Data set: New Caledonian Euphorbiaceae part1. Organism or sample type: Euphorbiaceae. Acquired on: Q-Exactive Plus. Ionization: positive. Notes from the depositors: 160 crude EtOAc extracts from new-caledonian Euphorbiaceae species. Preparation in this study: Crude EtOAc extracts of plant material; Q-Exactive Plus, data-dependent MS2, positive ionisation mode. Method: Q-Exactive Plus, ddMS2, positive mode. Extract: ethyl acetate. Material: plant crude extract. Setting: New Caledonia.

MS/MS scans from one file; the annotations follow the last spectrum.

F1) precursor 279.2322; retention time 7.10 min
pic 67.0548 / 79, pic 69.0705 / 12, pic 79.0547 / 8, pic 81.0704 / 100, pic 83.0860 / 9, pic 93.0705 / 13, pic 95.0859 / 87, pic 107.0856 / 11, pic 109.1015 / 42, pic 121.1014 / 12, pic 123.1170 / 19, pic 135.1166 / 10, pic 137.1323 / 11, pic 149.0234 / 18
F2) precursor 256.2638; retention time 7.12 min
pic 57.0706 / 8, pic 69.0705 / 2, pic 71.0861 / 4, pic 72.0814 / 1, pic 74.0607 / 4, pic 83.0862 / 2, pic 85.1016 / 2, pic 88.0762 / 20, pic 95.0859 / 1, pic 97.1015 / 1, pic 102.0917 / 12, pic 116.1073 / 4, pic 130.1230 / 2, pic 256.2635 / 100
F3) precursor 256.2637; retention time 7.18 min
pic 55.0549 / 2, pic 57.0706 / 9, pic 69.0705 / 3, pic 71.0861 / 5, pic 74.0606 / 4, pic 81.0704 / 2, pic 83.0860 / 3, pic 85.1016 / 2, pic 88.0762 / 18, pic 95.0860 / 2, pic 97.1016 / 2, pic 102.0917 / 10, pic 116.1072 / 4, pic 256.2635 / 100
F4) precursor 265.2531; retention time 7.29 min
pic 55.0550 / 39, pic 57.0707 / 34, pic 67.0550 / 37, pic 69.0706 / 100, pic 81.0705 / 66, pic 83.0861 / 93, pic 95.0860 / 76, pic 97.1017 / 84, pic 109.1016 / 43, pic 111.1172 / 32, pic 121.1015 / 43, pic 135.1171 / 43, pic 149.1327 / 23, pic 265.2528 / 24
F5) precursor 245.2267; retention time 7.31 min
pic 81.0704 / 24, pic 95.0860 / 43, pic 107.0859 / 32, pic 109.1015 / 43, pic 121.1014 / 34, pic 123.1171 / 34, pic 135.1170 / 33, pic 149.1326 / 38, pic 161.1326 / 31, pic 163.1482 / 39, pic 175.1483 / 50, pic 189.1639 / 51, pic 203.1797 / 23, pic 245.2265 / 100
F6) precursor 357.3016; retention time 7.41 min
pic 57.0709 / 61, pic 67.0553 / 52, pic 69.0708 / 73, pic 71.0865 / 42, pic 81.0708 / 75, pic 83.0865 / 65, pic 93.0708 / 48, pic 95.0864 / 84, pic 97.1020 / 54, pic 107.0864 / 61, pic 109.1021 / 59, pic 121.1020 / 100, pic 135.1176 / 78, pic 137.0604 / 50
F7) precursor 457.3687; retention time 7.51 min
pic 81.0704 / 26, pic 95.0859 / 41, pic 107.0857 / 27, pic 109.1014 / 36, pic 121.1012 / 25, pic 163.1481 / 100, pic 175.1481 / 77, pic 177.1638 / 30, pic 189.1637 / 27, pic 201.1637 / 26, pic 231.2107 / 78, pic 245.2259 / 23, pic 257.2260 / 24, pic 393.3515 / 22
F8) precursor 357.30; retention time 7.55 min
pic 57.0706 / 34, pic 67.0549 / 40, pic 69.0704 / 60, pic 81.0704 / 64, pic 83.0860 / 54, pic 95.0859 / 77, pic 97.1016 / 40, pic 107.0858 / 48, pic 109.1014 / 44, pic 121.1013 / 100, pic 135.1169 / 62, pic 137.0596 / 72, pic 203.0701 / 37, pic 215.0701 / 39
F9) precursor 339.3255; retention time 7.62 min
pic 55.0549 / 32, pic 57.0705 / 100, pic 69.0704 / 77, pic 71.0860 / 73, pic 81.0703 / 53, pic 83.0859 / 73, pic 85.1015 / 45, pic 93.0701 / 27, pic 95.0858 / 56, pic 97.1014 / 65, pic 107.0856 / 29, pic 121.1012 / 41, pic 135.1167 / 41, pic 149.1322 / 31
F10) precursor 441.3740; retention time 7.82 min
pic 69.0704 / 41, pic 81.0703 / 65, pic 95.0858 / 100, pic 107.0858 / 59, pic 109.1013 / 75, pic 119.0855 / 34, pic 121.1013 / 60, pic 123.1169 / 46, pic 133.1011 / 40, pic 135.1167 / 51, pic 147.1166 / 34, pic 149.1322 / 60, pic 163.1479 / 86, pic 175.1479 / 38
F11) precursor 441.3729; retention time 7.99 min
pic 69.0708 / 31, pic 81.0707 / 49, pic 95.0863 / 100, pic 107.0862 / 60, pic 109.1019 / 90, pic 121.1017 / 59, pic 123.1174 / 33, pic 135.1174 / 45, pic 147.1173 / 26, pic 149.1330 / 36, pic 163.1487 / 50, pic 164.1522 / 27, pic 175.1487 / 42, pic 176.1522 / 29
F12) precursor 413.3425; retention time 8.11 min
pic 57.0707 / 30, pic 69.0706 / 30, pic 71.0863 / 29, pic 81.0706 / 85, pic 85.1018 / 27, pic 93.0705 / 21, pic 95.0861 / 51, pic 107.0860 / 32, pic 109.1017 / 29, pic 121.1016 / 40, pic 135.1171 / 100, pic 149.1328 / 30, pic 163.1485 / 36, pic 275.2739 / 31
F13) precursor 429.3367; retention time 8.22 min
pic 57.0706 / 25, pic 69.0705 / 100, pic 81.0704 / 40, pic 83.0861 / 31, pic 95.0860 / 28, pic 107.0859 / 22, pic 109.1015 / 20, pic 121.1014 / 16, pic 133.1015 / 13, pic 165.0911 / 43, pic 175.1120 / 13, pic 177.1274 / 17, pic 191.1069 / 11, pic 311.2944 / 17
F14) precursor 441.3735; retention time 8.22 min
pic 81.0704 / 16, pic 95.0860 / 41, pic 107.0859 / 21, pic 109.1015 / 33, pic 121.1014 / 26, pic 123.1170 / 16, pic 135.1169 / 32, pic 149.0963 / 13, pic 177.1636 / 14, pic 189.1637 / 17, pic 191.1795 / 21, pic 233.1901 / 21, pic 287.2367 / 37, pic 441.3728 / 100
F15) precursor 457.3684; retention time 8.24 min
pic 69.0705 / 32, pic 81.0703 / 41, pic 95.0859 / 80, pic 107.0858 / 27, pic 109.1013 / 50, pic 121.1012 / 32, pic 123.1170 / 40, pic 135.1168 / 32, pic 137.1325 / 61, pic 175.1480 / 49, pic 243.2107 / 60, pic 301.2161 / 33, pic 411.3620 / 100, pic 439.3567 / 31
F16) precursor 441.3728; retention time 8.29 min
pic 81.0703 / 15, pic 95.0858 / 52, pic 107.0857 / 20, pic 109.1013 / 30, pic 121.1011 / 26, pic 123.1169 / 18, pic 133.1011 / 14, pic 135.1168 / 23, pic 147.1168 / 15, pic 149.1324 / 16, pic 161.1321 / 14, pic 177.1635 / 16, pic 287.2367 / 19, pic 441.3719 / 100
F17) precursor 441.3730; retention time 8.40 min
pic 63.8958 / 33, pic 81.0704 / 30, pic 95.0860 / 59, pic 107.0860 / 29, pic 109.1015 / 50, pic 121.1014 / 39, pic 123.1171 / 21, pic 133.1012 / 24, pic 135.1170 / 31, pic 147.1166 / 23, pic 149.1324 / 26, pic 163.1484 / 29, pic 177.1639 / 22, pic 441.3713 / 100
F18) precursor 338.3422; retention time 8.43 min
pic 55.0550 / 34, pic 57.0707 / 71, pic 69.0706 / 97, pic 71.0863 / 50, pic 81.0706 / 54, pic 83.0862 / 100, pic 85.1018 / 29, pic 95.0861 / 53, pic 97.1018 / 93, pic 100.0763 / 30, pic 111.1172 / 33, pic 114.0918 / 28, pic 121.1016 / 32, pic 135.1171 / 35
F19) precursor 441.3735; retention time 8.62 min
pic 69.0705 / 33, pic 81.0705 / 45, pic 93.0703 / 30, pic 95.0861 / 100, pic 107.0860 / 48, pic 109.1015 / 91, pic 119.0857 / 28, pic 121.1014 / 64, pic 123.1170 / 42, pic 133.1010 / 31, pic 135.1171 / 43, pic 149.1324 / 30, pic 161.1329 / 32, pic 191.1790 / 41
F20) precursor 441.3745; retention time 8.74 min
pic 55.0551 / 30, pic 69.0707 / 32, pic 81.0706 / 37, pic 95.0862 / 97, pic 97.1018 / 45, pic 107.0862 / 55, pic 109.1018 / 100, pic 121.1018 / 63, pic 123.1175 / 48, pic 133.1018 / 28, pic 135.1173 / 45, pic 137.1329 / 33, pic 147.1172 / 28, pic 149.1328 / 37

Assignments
F1 (279.2322): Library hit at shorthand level: FA 18:2;O | C18H32O3 | [M+H-H2O]+. Compound class: fatty acid.
F2 (256.2638): [M+H]+, C16H33NO, CCCCCCCCCCCCCCCC(N)=O, Palmitamide [level 2] In shorthand, FA 16:0 amide. Chain, branch and double-bond positions are not determined. Belongs to Fatty Acyls.
F3 (256.2637): Level 2: Palmitamide | C16H33NO | [M+H]+ | CCCCCCCCCCCCCCCC(N)=O Lipid shorthand: FA 16:0 amide. Chain, branch and double-bond positions are not determined. (Lipids and lipid-like molecules > Fatty Acyls)
F4 (265.2531): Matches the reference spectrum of FA 18:1: C18H34O2, ion [M+H-H2O]+. Belongs to fatty acid.
F5 (245.2267): No confident match or formula.
F6 (357.3016): C21H40O4, seen as [M+H]+: MG 18:1. Belongs to monoacylglycerol.
F7 (457.3687): Level 3: C30H48O3 | [M+H]+ | Ursolic acid or isomer | CC1CCC2(C(=O)O)CCC3(C)C(=CCC4C5(C)CCC(O)C(C)(C)C5CCC43C)C2C1C The isomer Oleanolic acid (CC1(C)CCC2(C(=O)O)CCC3(C)C(=CCC4C5(C)CCC(O)C(C)(C)C5CCC43C)C2C1) fits about as well. (Lipids and lipid-like molecules > Prenol lipids)
F8 (357.3000): Tentative: MG 18:1 (C21H40O4, [M+H]+). Belongs to monoacylglycerol.
F9 (339.3255): [M+H]+ of FA 22:1, C22H42O2; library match, given at the level the spectrum supports. Belongs to fatty acid.
F10 (441.3740): Level 3: C30H48O2 | [M+H]+ | 22-Hydoxy-2-hopen-1-one or isomer | CC(C)(O)C1CCC2(C)C1CCC1(C)C2CCC2C3(C)C(=O)C=CC(C)(C)C3CCC21C
F11 (441.3729): Formula C30H48O2, ion [M+H]+. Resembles 22-Hydoxy-2-hopen-1-one (CC12CCC3C(C)(C)C=CC(=O)C3(C)C1CCC1C3(C)CCC(C(C)(C)O)C3CCC12C) but not peak for peak; possibly an isomer.
F12 (413.3425): Unknown.
F13 (429.3367): Neutral formula C28H44O3 ([M+H]+); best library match Ergosterol peroxide, SMILES CC(C)C(C)C=CC(C)C1CCC2C1(C)CCC1C23C=CC2(CC(O)CCC12C)OO3. (Lipids and lipid-like molecules > Steroids and steroid derivatives)
F14 (441.3735): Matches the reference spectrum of 11-oxo-alpha-amyrin. Formula C30H48O2, ion [M+H]+, structure CC1CCC2(C)CCC3(C)C(=CC(=O)C4C5(C)CCC(O)C(C)(C)C5CCC43C)C2C1C. Class: Lipids and lipid-like molecules > Prenol lipids.
F15 (457.3684): [M+H]+ of C30H48O3. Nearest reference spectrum Ursolic acid, CC1CCC2(C(=O)O)CCC3(C)C(=CCC4C5(C)CCC(O)C(C)(C)C5CCC43C)C2C1C; the fit is partial, so an isomer is as likely. Alternative with the same formula: Oleanolic acid (CC1(C)CCC2(C(=O)O)CCC3(C)C(=CCC4C5(C)CCC(O)C(C)(C)C5CCC43C)C2C1). Belongs to Lipids and lipid-like molecules / Prenol lipids.
F16 (441.3728): [M+H]+, C30H48O2, CC1CCC2(C)CCC3(C)C(=CC(=O)C4C5(C)CCC(O)C(C)(C)C5CCC43C)C2C1C, 11-oxo-alpha-amyrin [level 2]. Compound class: Lipids and lipid-like molecules > Prenol lipids.
F17 (441.3730): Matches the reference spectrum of 22-Hydoxy-2-hopen-1-one. Formula C30H48O2, ion [M+H]+, structure CC(C)(O)C1CCC2(C)C1CCC1(C)C2CCC2C3(C)C(=O)C=CC(C)(C)C3CCC21C.
F18 (338.3422): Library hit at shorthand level: FA 22:1 amide | C22H43NO | [M+H]+. Compound class: fatty acid amide.
F19 (441.3735): Level 2: 22-Hydoxy-2-hopen-1-one | C30H48O2 | [M+H]+ | CC(C)(O)C1CCC2(C)C1CCC1(C)C2CCC2C3(C)C(=O)C=CC(C)(C)C3CCC21C
F20 (441.3745): Level 3: C30H52O4 | [M+H-2H2O]+ | Protopanaxatriol or isomer | OC(C)(CCC=C(C)C)C1CCC2(C)C1C(O)CC1C3(C)CCC(O)C(C)(C)C3C(O)CC12C. Compound class: Prenol lipids.
